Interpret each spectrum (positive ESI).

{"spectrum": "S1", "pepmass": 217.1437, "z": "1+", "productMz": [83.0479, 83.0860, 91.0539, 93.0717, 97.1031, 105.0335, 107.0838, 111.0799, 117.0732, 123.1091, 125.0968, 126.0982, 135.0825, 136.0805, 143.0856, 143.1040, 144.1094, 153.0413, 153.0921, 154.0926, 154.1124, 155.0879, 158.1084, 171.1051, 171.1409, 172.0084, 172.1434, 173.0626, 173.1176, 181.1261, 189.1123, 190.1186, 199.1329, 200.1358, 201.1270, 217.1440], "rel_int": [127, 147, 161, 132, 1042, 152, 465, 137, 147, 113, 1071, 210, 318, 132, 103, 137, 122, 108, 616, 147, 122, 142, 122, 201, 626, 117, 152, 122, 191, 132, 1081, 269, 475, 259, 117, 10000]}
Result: The ion is C11H21O4+. Observed at 4.3 min.
Peak formulas, by exact mass: 83.0479 = C5H7O+; 83.0860 = C6H11+; 91.0539 = C7H7+; 93.0717 = C7H9+; 97.1031 = C7H13+; 105.0335 = C7H5O+; 107.0838 = C8H11+; 111.0799 = C7H11O+; 125.0968 = C8H13O+ (C3H8O3 lost); 153.0921 = C9H13O2+ (C2H8O2 lost); 173.1176 = C9H17O3+ (C2H4O lost); 189.1123 = C9H17O4+ (C2H4 lost); 199.1329 = C11H19O3+ (H2O lost); 217.1440 = C11H21O4+ (precursor)

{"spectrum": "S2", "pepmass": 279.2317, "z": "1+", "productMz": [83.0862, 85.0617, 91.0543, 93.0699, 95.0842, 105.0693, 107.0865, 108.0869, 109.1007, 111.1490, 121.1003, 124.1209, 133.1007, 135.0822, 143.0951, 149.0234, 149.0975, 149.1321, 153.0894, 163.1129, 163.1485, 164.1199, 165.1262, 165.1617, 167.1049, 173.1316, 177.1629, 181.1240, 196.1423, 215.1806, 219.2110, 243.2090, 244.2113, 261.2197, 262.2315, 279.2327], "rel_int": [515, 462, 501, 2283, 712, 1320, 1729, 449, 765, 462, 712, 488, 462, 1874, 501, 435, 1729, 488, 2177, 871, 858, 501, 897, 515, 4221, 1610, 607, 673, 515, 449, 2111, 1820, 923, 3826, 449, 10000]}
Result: The ion is C18H31O2+. Likely class: Fatty Acyls. Observed at 6.3 min.
Peak formulas, by exact mass: 83.0862 = C6H11+; 91.0543 = C7H7+; 93.0699 = C7H9+; 95.0842 = C7H11+; 105.0693 = C8H9+; 107.0865 = C8H11+; 109.1007 = C8H13+; 121.1003 = C9H13+; 133.1007 = C10H13+; 135.0822 = C9H11O+; 149.0975 = C10H13O+; 149.1321 = C11H17+; 153.0894 = C9H13O2+; 163.1129 = C11H15O+; 163.1485 = C12H19+; 165.1262 = C11H17O+; 167.1049 = C10H15O2+; 177.1629 = C13H21+; 181.1240 = C11H17O2+ (C7H14 lost); 215.1806 = C16H23+ (C2H8O2 lost); 219.2110 = C16H27+ (C2H4O2 lost); 243.2090 = C18H27+ (2 H2O lost); 261.2197 = C18H29O+ (H2O lost); 279.2327 = C18H31O2+ (precursor)

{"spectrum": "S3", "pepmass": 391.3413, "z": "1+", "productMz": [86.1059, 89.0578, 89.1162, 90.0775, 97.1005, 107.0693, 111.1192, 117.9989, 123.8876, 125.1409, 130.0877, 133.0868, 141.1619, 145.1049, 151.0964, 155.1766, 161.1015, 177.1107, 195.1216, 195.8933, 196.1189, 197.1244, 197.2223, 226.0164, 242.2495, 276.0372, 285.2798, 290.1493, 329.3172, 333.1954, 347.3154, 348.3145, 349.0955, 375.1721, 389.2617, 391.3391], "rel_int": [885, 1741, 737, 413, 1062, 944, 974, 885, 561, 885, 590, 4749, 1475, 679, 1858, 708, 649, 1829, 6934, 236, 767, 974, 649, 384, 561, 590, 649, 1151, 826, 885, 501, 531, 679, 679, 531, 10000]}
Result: Likely formula C22H46O5 ([M+H]+, ion C22H47O5+). Observed at 7.4 min.
Structure candidates for C22H46O5 [M+H]+, most likely first: 2-[2-[2-(2-tetradecoxyethoxy)ethoxy]ethoxy]ethanol, CCCCCCCCCCCCCCOCCOCCOCCOCCO, p=0.30; 2-[2-[2-(2-tetradecan-6-yloxyethoxy)ethoxy]ethoxy]ethanol, CCCCCCCCC(CCCCC)OCCOCCOCCOCCO, p=0.07; 2-[2-[2-(2-tetradecan-7-yloxyethoxy)ethoxy]ethoxy]ethanol, CCCCCCCC(CCCCCC)OCCOCCOCCOCCO, p=0.06; 1-[2-[2-[2-(2-hexoxyethoxy)ethoxy]ethoxy]ethoxy]octane, CCCCCCCCOCCOCCOCCOCCOCCCCCC, p=0.06; 2-[2-[2-(2-tetradecan-4-yloxyethoxy)ethoxy]ethoxy]ethanol, CCCCCCCCCCC(CCC)OCCOCCOCCOCCO, p=0.05; none of these, p=0.46
Peak formulas, by exact mass: 97.1005 = C7H13+; 107.0693 = C4H11O3+; 151.0964 = C6H15O4+; 195.1216 = C8H19O5+; 285.2798 = C18H37O2+; 347.3154 = C20H43O4+ (C2H4O lost); 391.3391 = C22H47O5+ (precursor)

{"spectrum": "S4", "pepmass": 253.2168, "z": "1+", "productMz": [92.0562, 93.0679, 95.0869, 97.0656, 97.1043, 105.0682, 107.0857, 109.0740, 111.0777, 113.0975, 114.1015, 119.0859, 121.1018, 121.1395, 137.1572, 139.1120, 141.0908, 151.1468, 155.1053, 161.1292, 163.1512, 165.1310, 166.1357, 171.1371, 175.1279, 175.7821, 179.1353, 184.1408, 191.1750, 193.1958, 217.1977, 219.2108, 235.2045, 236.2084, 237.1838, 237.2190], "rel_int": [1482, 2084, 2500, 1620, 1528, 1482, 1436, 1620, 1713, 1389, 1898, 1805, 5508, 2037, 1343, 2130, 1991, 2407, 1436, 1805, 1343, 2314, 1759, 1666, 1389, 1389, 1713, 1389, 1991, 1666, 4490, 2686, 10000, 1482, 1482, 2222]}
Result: The ion is C16H29O2+. Observed at 5.8 min.
Peak formulas, by exact mass: 95.0869 = C7H11+; 97.0656 = C6H9O+; 105.0682 = C8H9+; 107.0857 = C8H11+; 113.0975 = C7H13O+; 119.0859 = C9H11+; 121.1018 = C9H13+; 139.1120 = C9H15O+; 141.0908 = C8H13O2+; 151.1468 = C11H19+; 155.1053 = C9H15O2+ (C7H14 lost); 171.1371 = C10H19O2+ (C6H10 lost); 193.1958 = C14H25+ (C2H4O2 lost); 217.1977 = C16H25+ (2 H2O lost); 235.2045 = C16H27O+ (H2O lost); 237.1838 = C15H25O2+ (CH4 lost)

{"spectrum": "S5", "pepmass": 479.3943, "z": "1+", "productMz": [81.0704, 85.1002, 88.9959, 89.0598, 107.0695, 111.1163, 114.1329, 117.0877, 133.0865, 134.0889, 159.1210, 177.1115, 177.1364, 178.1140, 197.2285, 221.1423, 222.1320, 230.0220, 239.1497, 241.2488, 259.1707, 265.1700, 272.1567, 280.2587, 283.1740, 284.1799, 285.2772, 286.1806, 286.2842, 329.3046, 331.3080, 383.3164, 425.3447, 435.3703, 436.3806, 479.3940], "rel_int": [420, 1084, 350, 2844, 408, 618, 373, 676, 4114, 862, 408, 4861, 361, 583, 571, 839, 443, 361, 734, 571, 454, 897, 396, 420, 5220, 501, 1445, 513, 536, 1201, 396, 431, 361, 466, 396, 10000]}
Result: Likely formula C26H54O7 ([M+H]+, ion C26H55O7+). Likely class: Organooxygen compounds. Observed at 7.3 min.
Structure candidates for C26H54O7 [M+H]+, most likely first: 3,6,9,12,15,18-Hexaoxadotriacontan-1-ol, CCCCCCCCCCCCCCOCCOCCOCCOCCOCCOCCO, p=0.47; none of these, p=0.53
Peak formulas, by exact mass: 81.0704 = C6H9+; 85.1002 = C6H13+; 107.0695 = C4H11O3+; 111.1163 = C8H15+; 197.2285 = C14H29+; 239.1497 = C10H23O6+; 283.1740 = C12H27O7+; 285.2772 = C18H37O2+; 329.3046 = C20H41O3+; 383.3164 = C23H43O4+ (C3H12O3 lost); 435.3703 = C24H51O6+ (C2H4O lost); 479.3940 = C26H55O7+ (precursor)

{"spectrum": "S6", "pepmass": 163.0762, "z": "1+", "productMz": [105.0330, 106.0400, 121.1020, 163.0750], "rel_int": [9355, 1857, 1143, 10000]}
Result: The ion is C10H11O2+. Observed at 6.1 min.
Structure candidates, most likely first: Allyl benzoate, C=CCOC(=O)c1ccccc1 as [M+H]+, p=0.18; Benzoylacetone, CC(=O)CC(=O)c1ccccc1 as [M+H]+, p=0.11; 3-hydroxypropyl benzoate, O=C(OCCCO)c1ccccc1 as [M+H-H2O]+, p=0.06; none of these, p=0.65
Peak formulas, by exact mass: 105.0330 = C7H5O+ (C3H6O lost); 163.0750 = C10H11O2+ (precursor)

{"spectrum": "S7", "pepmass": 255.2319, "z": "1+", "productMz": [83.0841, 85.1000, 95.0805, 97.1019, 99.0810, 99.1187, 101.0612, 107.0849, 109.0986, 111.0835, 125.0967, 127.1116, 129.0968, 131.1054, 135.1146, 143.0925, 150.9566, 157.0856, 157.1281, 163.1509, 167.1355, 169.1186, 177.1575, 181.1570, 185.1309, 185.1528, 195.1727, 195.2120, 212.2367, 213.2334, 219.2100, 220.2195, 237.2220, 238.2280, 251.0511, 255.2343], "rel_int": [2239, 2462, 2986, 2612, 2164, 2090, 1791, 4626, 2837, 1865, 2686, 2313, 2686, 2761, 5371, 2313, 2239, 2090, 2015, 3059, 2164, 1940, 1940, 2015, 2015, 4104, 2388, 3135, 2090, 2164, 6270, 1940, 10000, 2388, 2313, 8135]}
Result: The ion is C16H31O2+. Observed at 6.0 min.
Peak formulas, by exact mass: 83.0841 = C6H11+; 85.1000 = C6H13+; 97.1019 = C7H13+; 99.0810 = C6H11O+; 99.1187 = C7H15+; 101.0612 = C5H9O2+; 107.0849 = C8H11+; 125.0967 = C8H13O+; 127.1116 = C8H15O+; 131.1054 = C7H15O2+; 181.1570 = C12H21O+ (C4H10O lost); 185.1528 = C11H21O2+ (C5H10 lost); 195.1727 = C13H23O+ (C3H8O lost); 195.2120 = C14H27+ (C2H4O2 lost); 219.2100 = C16H27+ (2 H2O lost); 237.2220 = C16H29O+ (H2O lost); 255.2343 = C16H31O2+ (precursor)

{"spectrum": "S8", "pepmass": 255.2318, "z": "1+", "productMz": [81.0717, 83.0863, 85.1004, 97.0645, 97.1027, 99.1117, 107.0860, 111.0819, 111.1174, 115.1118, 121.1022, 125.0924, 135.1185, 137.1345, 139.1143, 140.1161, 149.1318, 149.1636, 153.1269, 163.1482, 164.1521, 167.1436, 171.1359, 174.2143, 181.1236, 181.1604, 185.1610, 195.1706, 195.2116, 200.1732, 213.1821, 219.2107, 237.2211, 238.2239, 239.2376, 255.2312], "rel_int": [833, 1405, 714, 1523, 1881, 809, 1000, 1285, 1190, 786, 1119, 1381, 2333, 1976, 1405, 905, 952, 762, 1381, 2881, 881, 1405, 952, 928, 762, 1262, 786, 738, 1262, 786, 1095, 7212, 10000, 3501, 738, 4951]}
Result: The ion is C16H31O2+. Observed at 6.1 min.
Peak formulas, by exact mass: 81.0717 = C6H9+; 83.0863 = C6H11+; 85.1004 = C6H13+; 97.0645 = C6H9O+; 97.1027 = C7H13+; 107.0860 = C8H11+; 111.0819 = C7H11O+; 111.1174 = C8H15+; 115.1118 = C7H15O+; 121.1022 = C9H13+; 135.1185 = C10H15+; 153.1269 = C10H17O+; 167.1436 = C11H19O+ (C5H12O lost); 181.1604 = C12H21O+ (C4H10O lost); 195.2116 = C14H27+ (C2H4O2 lost); 219.2107 = C16H27+ (2 H2O lost); 237.2211 = C16H29O+ (H2O lost); 255.2312 = C16H31O2+ (precursor)

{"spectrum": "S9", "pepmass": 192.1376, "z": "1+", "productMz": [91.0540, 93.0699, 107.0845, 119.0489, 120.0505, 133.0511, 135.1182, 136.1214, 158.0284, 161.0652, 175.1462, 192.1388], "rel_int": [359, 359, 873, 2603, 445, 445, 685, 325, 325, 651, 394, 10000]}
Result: The ion is C12H18NO+. Likely class: Benzene and substituted derivatives. Observed at 4.2 min.
Peak formulas, by exact mass: 91.0540 = C7H7+; 93.0699 = C7H9+ (C5H9NO lost); 107.0845 = C8H11+ (C4H7NO lost); 119.0489 = C8H7O+ (C4H11N lost); 135.1182 = C10H15+ (C2H3NO lost); 192.1388 = C12H18NO+ (precursor)

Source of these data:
Organism: Homo sapiens
Acquired on: maXis
Method: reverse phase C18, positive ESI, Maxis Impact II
Material: skin swab, upper back
Clinical group: healthy
Time: Week 8
Title: Lululemon clothes study
MassIVE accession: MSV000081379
